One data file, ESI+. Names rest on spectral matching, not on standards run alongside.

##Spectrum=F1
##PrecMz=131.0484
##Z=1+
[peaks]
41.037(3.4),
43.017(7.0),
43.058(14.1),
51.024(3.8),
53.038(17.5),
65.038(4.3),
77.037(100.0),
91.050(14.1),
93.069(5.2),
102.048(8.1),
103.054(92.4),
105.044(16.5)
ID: Ion formula C9H7O+; adduct and structure open. (p = 1.00). Elutes at 4.0 min.
Peak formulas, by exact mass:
- 103.054 C8H7+ loss of CO
- 77.037 C6H5+ loss of C3H2O
- 65.038 C5H5+ loss of C4H2O
- 43.017 C2H3O+ loss of C7H4

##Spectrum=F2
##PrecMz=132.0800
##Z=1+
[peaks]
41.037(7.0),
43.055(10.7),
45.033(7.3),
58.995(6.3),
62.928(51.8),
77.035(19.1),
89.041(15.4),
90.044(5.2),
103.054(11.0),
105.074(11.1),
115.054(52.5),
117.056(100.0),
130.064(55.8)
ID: Ion formula C9H10N+; adduct and structure open. May be an in-source fragment. (p = 1.00). Elutes at 4.0 min.
Peak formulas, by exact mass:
- 115.054 C9H7+ loss of NH3
- 103.054 C8H7+ loss of CH3N
- 43.055 C3H7+ loss of C6H3N
- 41.037 C3H5+ loss of C6H5N

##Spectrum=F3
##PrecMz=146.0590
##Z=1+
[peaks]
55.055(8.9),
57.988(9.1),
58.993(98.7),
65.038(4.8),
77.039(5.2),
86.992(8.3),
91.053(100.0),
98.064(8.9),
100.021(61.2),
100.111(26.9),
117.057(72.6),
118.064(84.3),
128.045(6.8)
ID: Ion formula C9H8NO+; adduct and structure open. May be an in-source fragment. (p = 0.99). Elutes at 4.0 min.
Peak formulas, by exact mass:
- 118.064 C8H8N+ loss of CO
- 91.053 C7H7+ loss of C2HNO
- 77.039 C6H5+ loss of C3H3NO
- 65.038 C5H5+ loss of C4H3NO

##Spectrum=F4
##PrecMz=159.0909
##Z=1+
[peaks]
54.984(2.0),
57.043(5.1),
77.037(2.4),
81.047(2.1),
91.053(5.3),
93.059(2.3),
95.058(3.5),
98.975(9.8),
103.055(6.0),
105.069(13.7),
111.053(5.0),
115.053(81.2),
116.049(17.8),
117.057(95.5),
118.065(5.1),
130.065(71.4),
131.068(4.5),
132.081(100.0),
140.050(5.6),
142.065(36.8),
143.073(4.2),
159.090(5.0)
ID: Ion formula C10H11N2+; adduct and structure open. Class: Indoles and derivatives. (p = 1.00). Elutes at 4.0 min.
Peak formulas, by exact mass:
- 159.090 C10H11N2+ (precursor)
- 142.065 C10H8N+ loss of NH3
- 132.081 C9H10N+ loss of HCN
- 130.065 C9H8N+ loss of CH3N
- 118.065 C8H8N+ loss of C2H3N
- 116.049 C8H6N+ loss of C2H5N
- 115.053 C9H7+ loss of CH4N2
- 105.069 C8H9+ loss of C2H2N2
- 103.055 C8H7+ loss of C2H4N2
- 91.053 C7H7+ loss of C3H4N2
- 57.043 C2H5N2+ loss of C8H6

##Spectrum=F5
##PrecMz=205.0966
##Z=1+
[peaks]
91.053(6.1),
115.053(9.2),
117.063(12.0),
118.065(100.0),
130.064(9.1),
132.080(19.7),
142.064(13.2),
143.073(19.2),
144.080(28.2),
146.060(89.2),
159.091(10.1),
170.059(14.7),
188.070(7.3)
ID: Putatively Tryptophan (C11H12N2O2, [M+H]+): NC(Cc1c[nH]c2ccccc12)C(=O)O. Class: Organoheterocyclic compounds > Indoles and derivatives. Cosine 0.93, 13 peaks. Elutes at 4.0 min.
Peak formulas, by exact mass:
- 188.070 C11H10NO2+ loss of NH3
- 170.059 C11H8NO+ loss of H2O + NH3
- 159.091 C10H11N2+ tryptophan immonium
- 146.060 C9H8NO+ loss of C2H5NO
- 144.080 C10H10N+ loss of CH3NO2
- 142.064 C10H8N+ loss of CH5NO2
- 132.080 C9H10N+ (piece *Cc1c[nH]c2ccccc12)
- 130.064 C9H8N+ indolylmethyl (quinolinium)
- 118.065 C8H8N+ (piece *c1c[nH]c2ccccc12)
- 115.053 C9H7+ loss of C2H6N2O2
- 91.053 C7H7+ loss of C4H6N2O2

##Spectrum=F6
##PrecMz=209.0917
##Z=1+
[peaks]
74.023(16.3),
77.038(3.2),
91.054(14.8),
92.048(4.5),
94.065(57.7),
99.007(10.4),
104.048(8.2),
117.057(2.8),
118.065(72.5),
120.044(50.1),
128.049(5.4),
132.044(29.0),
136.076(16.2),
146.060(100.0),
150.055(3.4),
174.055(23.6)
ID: [M+H]+ of Kynurenine (C10H12N2O3); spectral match. Nc1ccccc1C(=O)CC(N)C(=O)O. Class: Organic oxygen compounds > Organooxygen compounds. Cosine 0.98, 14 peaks. Elutes at 4.0 min.
Peak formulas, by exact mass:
- 174.055 C10H8NO2+ loss of H2O + NH3
- 150.055 C8H8NO2+ loss of C2H5NO
- 146.060 C9H8NO+ loss of CH5NO2
- 136.076 C8H10NO+ (piece *CC(=O)c1ccccc1N)
- 132.044 C8H6NO+ loss of C2H7NO2
- 128.049 C9H6N+ loss of CH7NO3
- 120.044 C7H6NO+ (piece *C(=O)c1ccccc1N)
- 118.065 C8H8N+ loss of C2H5NO3
- 104.048 C7H6N+ loss of C3H7NO3
- 99.007 C4H3O3+ loss of C6H10N2
- 94.065 C6H8N+ (piece *c1ccccc1N)
- 92.048 C6H6N+ (piece *c1ccccc1N)
- 91.054 C7H7+ loss of C3H6N2O3
- 77.038 C6H5+ phenyl
- 74.023 C2H4NO2+ loss of C8H9NO

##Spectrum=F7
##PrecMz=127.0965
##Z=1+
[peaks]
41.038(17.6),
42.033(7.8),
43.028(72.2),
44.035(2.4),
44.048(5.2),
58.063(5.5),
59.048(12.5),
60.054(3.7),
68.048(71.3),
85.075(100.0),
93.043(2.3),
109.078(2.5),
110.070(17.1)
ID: C5H11N4+; most likely C5H10N4 as [M+H]+. No structure assigned. Class: Organonitrogen compounds. (p = 0.98). Elutes at 4.0 min.
Peak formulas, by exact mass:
- 110.070 C5H8N3+ loss of NH3
- 85.075 C4H9N2+ loss of CH2N2
- 68.048 C4H6N+ loss of CH5N3
- 44.048 C2H6N+ loss of C3H5N3
- 42.033 C2H4N+ loss of C3H7N3
- 41.038 C3H5+ loss of C2H6N4
Possible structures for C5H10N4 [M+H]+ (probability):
- 2-(3-cyanopropyl)guanidine, N#CCCCN=C(N)N: 0.37
- CC1CC=NN1C(=N)N (in silico): 0.03
- other: 0.60

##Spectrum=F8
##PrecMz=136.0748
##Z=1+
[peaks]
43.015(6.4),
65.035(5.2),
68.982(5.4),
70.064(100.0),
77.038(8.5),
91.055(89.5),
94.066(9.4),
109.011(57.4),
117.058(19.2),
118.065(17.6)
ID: Ion formula C8H10NO+; adduct and structure open. (p = 1.00). Elutes at 4.0 min.
Peak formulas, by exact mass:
- 118.065 C8H8N+ loss of H2O
- 94.066 C6H8N+ loss of C2H2O
- 91.055 C7H7+ loss of CH3NO
- 77.038 C6H5+ loss of C2H5NO
- 70.064 C4H8N+ loss of C4H2O

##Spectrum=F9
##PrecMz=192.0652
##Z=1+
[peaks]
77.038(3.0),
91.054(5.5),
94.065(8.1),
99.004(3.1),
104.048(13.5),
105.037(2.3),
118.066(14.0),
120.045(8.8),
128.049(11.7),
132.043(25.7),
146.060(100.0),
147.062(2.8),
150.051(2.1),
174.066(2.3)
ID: Ion formula C10H10NO3+; adduct and structure open. (p = 1.00). Elutes at 4.0 min.
Peak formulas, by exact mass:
- 146.060 C9H8NO+ loss of CH2O2
- 132.043 C8H6NO+ loss of C2H4O2
- 128.049 C9H6N+ loss of CH2O2 + H2O
- 120.045 C7H6NO+ loss of C3H4O2
- 118.066 C8H8N+ loss of C2H2O3
- 104.048 C7H6N+ loss of C3H4O3
- 94.065 C6H8N+ loss of C4H2O3
- 91.054 C7H7+ loss of C3H3NO3

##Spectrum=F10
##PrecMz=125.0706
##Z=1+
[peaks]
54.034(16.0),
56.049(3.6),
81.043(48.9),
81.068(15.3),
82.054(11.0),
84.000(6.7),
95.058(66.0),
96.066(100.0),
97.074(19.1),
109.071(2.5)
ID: C6H9N2O+; most likely C6H8N2O as [M+H]+. No structure assigned. Class: Azoles. (p = 0.94). Elutes at 4.1 min.
Peak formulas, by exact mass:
- 95.058 C5H7N2+ loss of CH2O
- 81.043 C4H5N2+ loss of C2H4O
- 54.034 C3H4N+ loss of C3H5NO
Possible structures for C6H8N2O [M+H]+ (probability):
- 2-(3-methylimidazol-4-yl)acetaldehyde, Cn1cncc1CC=O: 0.19
- Cn1cnc(CC=O)c1: 0.19
- 4-methylpyrazine-1-carbaldehyde, CN1C=CN(C=O)C=C1: 0.03
- other: 0.59

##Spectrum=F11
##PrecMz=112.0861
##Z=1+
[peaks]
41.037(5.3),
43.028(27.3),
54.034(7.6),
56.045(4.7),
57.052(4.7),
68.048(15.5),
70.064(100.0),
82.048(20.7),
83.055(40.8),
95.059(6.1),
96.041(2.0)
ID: C5H10N3+; most likely C5H9N3 as [M+H]+. No structure assigned. (p = 0.96). Elutes at 4.1 min.
Peak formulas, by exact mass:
- 95.059 C5H7N2+ loss of NH3
- 70.064 C4H8N+ loss of CH2N2
- 68.048 C4H6N+ loss of CH4N2
- 54.034 C3H4N+ loss of C2H6N2
- 41.037 C3H5+ loss of C2H5N3
Possible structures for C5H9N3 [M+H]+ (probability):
- Histamine, NCCc1c[nH]cn1: 0.25
- 2,5-dihydropyrrole-1-carboximidamide, N=C(N)N1CC=CC1: 0.10
- 5-imino-3,4-dihydro-2H-pyridin-6-amine, N=C1CCCN=C1N: 0.03
- other: 0.62

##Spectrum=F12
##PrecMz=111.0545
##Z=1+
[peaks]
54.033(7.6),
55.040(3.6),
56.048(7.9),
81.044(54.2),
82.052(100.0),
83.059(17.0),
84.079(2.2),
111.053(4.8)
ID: C5H7N2O+; most likely C5H6N2O as [M+H]+. No structure assigned. Class: Azoles. (p = 0.99). Elutes at 4.1 min.
Peak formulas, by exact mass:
- 111.053 C5H7N2O+ (precursor)
- 83.059 C4H7N2+ loss of CO
- 81.044 C4H5N2+ loss of CH2O
- 56.048 C3H6N+ loss of C2HNO
- 54.033 C3H4N+ loss of C2H3NO
Possible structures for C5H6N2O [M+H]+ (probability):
- Imidazole-4-acetaldehyde, O=CCc1c[nH]cn1: 0.49
- other: 0.51

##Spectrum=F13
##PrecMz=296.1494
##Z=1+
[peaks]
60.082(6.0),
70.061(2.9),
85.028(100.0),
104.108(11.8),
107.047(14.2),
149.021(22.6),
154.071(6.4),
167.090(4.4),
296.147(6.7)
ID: Ion formula C15H22NO5+; adduct and structure open. Class: Fatty Acyls. (p = 1.00). Elutes at 4.1 min.
Peak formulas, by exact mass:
- 296.147 C15H22NO5+ (precursor)
- 167.090 C6H15O5+ loss of C9H7N
- 154.071 C4H12NO5+ loss of C11H10
- 149.021 C8H5O3+ loss of C7H17NO2
- 107.047 C7H7O+ loss of C8H15NO4
- 104.108 C5H14NO+ loss of C10H8O4
- 85.028 C4H5O2+
- 60.082 C3H10N+
Possible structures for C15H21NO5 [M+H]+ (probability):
- 4-hydroxyphenylacetoylcarnitine, C[N+](C)(C)CC(CC(=O)[O-])OC(=O)Cc1ccc(O)cc1: 0.28
- C[N+](C)(C)CC(CC(=O)[O-])OC(=O)Cc1cccc(O)c1 (in silico): 0.03
- other: 0.69

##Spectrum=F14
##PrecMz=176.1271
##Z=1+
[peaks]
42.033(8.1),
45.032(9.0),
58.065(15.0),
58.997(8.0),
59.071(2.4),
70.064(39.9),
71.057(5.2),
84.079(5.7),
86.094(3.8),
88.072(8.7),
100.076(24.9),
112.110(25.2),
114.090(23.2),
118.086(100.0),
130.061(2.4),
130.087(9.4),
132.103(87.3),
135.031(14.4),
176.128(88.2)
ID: Ion formula C8H18NO3+; adduct and structure open. (p = 0.99). Elutes at 4.1 min.
Peak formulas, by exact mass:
- 176.128 C8H18NO3+ (precursor)
- 132.103 C6H14NO2+ loss of C2H4O
- 130.087 C6H12NO2+ loss of C2H6O
- 118.086 C5H12NO2+ loss of C3H6O
- 114.090 C6H12NO+ loss of C2H6O2
- 112.110 C7H14N+ loss of CH2O2 + H2O
- 100.076 C5H10NO+ loss of C3H8O2
- 84.079 C5H10N+ loss of C3H8O3
- 70.064 C4H8N+ loss of C4H10O3
- 58.065 C3H8N+ loss of C5H10O3
- 45.032 C2H5O+ loss of C6H13NO2
- 42.033 C2H4N+ loss of C6H14O3
Possible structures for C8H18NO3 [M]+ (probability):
- 2-[4-(2-hydroxyethyl)morpholin-4-ium-4-yl]ethanol, OCC[N+]1(CCO)CCOCC1: 0.09
- C=C[N+](CCO)(CCO)CCO (in silico): 0.04
- other: 0.87

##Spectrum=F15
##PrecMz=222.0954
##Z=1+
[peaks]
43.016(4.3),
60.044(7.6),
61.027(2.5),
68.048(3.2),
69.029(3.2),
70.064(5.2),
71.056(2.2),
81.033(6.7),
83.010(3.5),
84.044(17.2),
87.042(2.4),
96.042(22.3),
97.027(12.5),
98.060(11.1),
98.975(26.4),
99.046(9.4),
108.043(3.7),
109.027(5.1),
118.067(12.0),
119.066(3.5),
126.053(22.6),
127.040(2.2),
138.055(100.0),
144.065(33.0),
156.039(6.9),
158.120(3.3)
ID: C8H16NO6+; most likely C8H15NO6 as [M+H]+. No structure assigned. Class: Organooxygen compounds. (p = 0.97). Elutes at 4.1 min.
Peak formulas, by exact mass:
- 144.065 C6H10NO3+ loss of C2H6O3
- 138.055 C7H8NO2+ loss of CH8O4
- 126.053 C6H8NO2+ loss of C2H8O4
- 109.027 C6H5O2+ loss of C2H11NO4
- 99.046 C5H7O2+ loss of C3H9NO4
- 98.060 C5H8NO+ loss of C3H8O5
- 97.027 C5H5O2+ loss of C3H11NO4
- 96.042 C5H6NO+ loss of C3H10O5
- 84.044 C4H6NO+ loss of C4H10O5
- 81.033 C5H5O+ loss of C3H11NO5
- 70.064 C4H8N+ loss of C4H8O6
- 60.044 C2H6NO+ loss of C6H10O5
- 43.016 C2H3O+ loss of C6H13NO5
Possible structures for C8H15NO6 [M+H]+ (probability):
- N-acetylglucosamine, CC(=O)NC1C(O)OC(CO)C(O)C1O: 0.37
- N-Acetyl-D-Mannosamine, CC(=O)NC(C=O)C(O)C(O)C(O)CO: 0.11
- CC(=O)NC(C(=O)C(O)CO)C(O)CO: 0.04
- other: 0.48

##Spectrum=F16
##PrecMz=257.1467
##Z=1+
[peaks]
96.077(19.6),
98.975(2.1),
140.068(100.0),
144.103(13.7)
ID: Ion formula C10H22N2NaO4+; adduct and structure open. Class: Organic carbonic acids and derivatives. (p = 0.99). Elutes at 4.3 min.
Peak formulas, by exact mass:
- 144.103 C7H14NO2+ loss of C3H8NNaO2
- 96.077 C4H11NNa+ loss of C6H11NO4

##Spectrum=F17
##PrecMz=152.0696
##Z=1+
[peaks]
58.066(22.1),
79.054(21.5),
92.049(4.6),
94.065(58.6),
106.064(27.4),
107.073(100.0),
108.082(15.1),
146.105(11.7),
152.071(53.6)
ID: Ion formula C8H10NO2+; adduct and structure open. (p = 1.00). Elutes at 4.4 min.
Peak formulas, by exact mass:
- 152.071 C8H10NO2+ (precursor)
- 108.082 C7H10N+ loss of CO2
- 106.064 C7H8N+ loss of CH2O2
- 94.065 C6H8N+ loss of C2H2O2
- 92.049 C6H6N+ loss of C2H4O2
- 79.054 C6H7+ loss of C2H3NO2

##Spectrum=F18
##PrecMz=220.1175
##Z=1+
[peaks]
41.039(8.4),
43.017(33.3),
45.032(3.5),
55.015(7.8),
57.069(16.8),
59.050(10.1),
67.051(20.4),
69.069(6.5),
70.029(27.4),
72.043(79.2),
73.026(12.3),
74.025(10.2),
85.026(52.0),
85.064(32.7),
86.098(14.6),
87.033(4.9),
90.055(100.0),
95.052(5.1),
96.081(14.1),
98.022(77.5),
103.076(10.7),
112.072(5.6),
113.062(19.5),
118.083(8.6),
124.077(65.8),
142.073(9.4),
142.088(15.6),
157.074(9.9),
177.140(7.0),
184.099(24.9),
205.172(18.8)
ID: Neutral formula C9H17NO5 ([M+H]+); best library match pantothenic acid, SMILES CC(C)(CO)C(O)C(=O)NCCC(=O)O. (Organic oxygen compounds / Organooxygen compounds). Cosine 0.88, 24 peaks. Elutes at 4.4 min.
Peak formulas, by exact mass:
- 124.077 C7H10NO+ loss of C2H8O4
- 103.076 C5H11O2+ (piece *C(O)C(C)(C)CO)
- 98.022 C4H4NO2+ loss of C5H14O3
- 96.081 C6H10N+ loss of C3H8O5
- 90.055 C3H8NO2+ loss of C6H10O3
- 86.098 C5H12N+ loss of C4H6O5
- 85.064 C5H9O+ loss of C4H9NO4
- 74.025 C2H4NO2+ loss of C7H14O3
- 72.043 C3H6NO+ loss of C6H12O4
- 70.029 C3H4NO+ loss of C6H14O4
- 69.069 C5H9+ loss of C4H9NO5
- 59.050 C3H7O+ loss of C6H11NO4
- 57.069 C4H9+ loss of C5H9NO5
- 45.032 C2H5O+ loss of C7H13NO4
- 43.017 C2H3O+ loss of C7H15NO4
- 41.039 C3H5+ loss of C6H13NO5

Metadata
Preparation in this study: UPLC-QTOF-MS of vinegar, positive mode.
Study design: Metabolites in vinegar were profiled by UPLC-QTOF-MS.
Sample: run type: pooled QC; method: positive mode UPLC-QTOF
Dataset: Analysis of metabolites in vinegar using UPLC-Qtof-MS
Keywords: vinegar
